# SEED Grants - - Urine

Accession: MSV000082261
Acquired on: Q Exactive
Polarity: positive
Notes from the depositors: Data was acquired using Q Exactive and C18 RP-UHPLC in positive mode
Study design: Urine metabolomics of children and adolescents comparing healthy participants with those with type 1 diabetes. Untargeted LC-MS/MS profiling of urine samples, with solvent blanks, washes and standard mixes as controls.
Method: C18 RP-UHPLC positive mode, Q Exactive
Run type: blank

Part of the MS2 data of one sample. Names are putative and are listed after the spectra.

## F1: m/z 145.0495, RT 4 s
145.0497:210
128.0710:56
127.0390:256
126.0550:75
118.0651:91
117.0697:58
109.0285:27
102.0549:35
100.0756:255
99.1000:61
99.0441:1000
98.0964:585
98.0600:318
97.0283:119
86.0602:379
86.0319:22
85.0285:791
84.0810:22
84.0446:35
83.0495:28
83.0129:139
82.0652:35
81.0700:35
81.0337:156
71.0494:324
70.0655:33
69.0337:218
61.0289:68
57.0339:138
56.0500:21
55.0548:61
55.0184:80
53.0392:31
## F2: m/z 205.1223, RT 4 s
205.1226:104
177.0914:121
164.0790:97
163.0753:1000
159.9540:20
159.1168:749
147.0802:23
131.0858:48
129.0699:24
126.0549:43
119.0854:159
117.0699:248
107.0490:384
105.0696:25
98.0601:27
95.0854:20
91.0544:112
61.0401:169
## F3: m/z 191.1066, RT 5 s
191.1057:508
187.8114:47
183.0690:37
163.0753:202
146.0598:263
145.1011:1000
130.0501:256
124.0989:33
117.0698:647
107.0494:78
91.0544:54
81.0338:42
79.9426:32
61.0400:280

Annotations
F1 (145.0495): Ion formula C6H9O4+; adduct and structure open.
Peak assignments: 145.0497 = precursor; 127.0390 = C6H7O3+ (H2O lost); 99.0441 = C5H7O2+ (CH2O2 lost); 97.0283 = C5H5O2+ (CH4O2 lost); 85.0285 = C4H5O2+ (C2H4O2 lost); 83.0129 = C4H3O2+ (C2H6O2 lost); 81.0337 = C5H5O+ (CH2O2 + H2O lost); 71.0494 = C4H7O+ (C2H2O3 lost); 69.0337 = C4H5O+ (C2H4O3 lost); 61.0289 = C2H5O2+ (C4H4O2 lost); 57.0339 = C3H5O+ (C3H4O3 lost); 55.0548 = C4H7+ (C2H2O4 lost); 55.0184 = C3H3O+ (C3H6O3 lost)
F2 (205.1223): Ion formula C13H17O2+; adduct and structure open.
Peak assignments: 205.1226 = precursor; 177.0914 = C11H13O2+ (C2H4 lost); 163.0753 = C10H11O2+ (C3H6 lost); 159.1168 = C12H15+ (CH2O2 lost); 131.0858 = C10H11+ (C3H6O2 lost); 119.0854 = C9H11+ (C4H6O2 lost); 117.0699 = C9H9+ (C4H8O2 lost); 107.0490 = C7H7O+ (C6H10O lost); 91.0544 = C7H7+ (C6H10O2 lost)
F3 (191.1066): Ion formula C12H15O2+; adduct and structure open. Possibly formed in the source. (p = 1.00).
Peak assignments: 191.1057 = precursor; 163.0753 = C10H11O2+ (C2H4 lost); 145.1011 = C11H13+ (CH2O2 lost); 117.0698 = C9H9+ (C3H6O2 lost); 107.0494 = C7H7O+ (C5H8O lost); 91.0544 = C7H7+ (C5H8O2 lost); 81.0338 = C5H5O+ (C7H10O lost)
